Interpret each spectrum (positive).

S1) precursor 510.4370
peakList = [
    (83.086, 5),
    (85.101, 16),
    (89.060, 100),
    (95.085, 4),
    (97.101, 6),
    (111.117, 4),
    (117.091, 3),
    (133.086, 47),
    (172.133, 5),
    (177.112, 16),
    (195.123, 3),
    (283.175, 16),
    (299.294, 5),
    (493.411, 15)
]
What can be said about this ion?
C27H60NO7+; most likely C27H56O7 as [M+NH4]+. No structure assigned. Class: Organooxygen compounds. Eluted at 11.6 min.
Peaks: 83.086: C6H11+ | 85.101: C6H13+ | 95.085: C7H11+ | 97.101: C7H13+ | 172.133: C9H18NO2+ | 283.175: C12H27O7+ | 493.411: C27H57O7+ (loss of NH3)
Ranked candidates for C27H56O7 [M+NH4]+: CCCCCCCCCCCCCCCOCCOCCOCCOCCOCCOCCO (0.50) | none of these (0.50)

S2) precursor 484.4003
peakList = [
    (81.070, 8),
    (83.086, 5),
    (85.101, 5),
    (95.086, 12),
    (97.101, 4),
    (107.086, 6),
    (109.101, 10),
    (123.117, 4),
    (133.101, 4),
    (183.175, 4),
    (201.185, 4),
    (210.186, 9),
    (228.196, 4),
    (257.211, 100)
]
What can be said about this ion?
Composition C28H54NO5+; not identified further. Class: Glycerolipids. Eluted at 11.6 min.
Peaks: 81.070: C6H9+ | 83.086: C6H11+ | 85.101: C6H13+ | 95.086: C7H11+ | 107.086: C8H11+ | 109.101: C8H13+ | 123.117: C9H15+ | 133.101: C10H13+ | 183.175: C12H23O+ | 210.186: C13H24NO+ | 228.196: C13H26NO2+ | 257.211: C15H29O3+

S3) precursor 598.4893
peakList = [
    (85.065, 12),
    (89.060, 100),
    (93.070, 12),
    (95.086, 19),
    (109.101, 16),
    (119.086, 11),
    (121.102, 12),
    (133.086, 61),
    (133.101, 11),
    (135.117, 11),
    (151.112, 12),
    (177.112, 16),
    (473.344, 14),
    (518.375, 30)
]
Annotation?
C31H68NO9+; most likely C31H64O9 as [M+NH4]+. No structure assigned. Eluted at 11.6 min.
Peaks: 85.065: C5H9O+ | 93.070: C7H9+ | 95.086: C7H11+ | 109.101: C8H13+ | 119.086: C9H11+ | 121.102: C9H13+ | 133.101: C10H13+ | 135.117: C10H15+ | 151.112: C10H15O+
Ranked candidates for C31H64O9 [M+NH4]+: CCCCCCCCCCCCCCCOCCOCCOCCOCCOCCOCCOCCOCCO (0.35) | none of these (0.65)

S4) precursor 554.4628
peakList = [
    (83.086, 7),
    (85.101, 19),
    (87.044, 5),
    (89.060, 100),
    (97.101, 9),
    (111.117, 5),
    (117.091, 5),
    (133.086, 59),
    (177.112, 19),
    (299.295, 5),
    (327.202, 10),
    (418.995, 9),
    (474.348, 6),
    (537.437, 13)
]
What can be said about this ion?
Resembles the [M+NH4]+ spectrum of Polidocanol (CCCCCCCCCCCCOCCOCCOCCOCCOCCOCCOCCOCCOCCO, m/z 600.4681); the precursor differs by -CH2O2. That gives C29H60O8 ([M+NH4]+). The scaffold is a hypothesis. Eluted at 11.6 min.
Peaks: 83.086: C6H11+ | 85.101: C6H13+ | 87.044: C4H7O2+ | 97.101: C7H13+ | 111.117: C8H15+ | 117.091: C6H13O2+ | 327.202: C14H31O8+ | 537.437: C29H61O8+ (loss of NH3)

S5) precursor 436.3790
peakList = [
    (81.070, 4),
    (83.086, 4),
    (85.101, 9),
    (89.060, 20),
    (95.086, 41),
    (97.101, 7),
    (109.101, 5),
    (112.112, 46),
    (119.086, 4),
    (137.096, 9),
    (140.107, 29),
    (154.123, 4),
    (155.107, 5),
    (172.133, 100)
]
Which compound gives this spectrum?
Composition C27H50NO3+; not identified further. Eluted at 11.8 min.
Peaks: 81.070: C6H9+ | 85.101: C6H13+ | 95.086: C7H11+ | 97.101: C7H13+ | 109.101: C8H13+ | 112.112: C7H14N+ | 119.086: C9H11+ | 137.096: C9H13O+ | 140.107: C8H14NO+ | 154.123: C9H16NO+ | 155.107: C9H15O2+ | 172.133: C9H18NO2+

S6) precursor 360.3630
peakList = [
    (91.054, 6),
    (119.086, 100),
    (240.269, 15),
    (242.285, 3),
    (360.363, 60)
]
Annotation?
Composition C25H46N+; not identified further. Class: Benzene and substituted derivatives. Eluted at 11.8 min.
Peaks: 91.054: C7H7+ | 119.086: C9H11+ | 240.269: C16H34N+ (loss of C9H12) | 360.363: C25H46N+ (precursor)

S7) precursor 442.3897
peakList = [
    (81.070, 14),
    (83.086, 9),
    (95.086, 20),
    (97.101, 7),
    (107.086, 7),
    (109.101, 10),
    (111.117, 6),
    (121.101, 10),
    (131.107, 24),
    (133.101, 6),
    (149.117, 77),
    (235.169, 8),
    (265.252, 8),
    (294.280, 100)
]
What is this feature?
Tentative composition C26H52NO4+. Eluted at 11.8 min.
Peaks: 81.070: C6H9+ | 83.086: C6H11+ | 95.086: C7H11+ | 97.101: C7H13+ | 107.086: C8H11+ | 109.101: C8H13+ | 111.117: C8H15+ | 121.101: C9H13+ | 131.107: C7H15O2+ | 133.101: C10H13+ | 149.117: C7H17O3+ | 235.169: C15H23O2+ | 265.252: C18H33O+ (loss of C8H19NO3) | 294.280: C19H36NO+ (loss of C7H16O3)

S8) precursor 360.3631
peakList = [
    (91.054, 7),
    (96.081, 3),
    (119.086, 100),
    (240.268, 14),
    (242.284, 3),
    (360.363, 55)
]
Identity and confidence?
Composition C25H46N+; not identified further. Class: Benzene and substituted derivatives. Eluted at 11.7 min.
Peaks: 91.054: C7H7+ | 119.086: C9H11+ | 240.268: C16H34N+ (loss of C9H12) | 360.363: C25H46N+ (precursor)

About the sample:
Source given for the study: environmental samples
Mass spectrometer: Q Exactive
Preparation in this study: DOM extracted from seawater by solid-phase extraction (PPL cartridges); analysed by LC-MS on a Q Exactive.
This injection: method: Q Exactive LC-MS; material: coral reef seawater dissolved organic matter; extract: solid-phase extraction (PPL); setting: coral reef
Data set: DOM - Curacao Coral Reef
Accession: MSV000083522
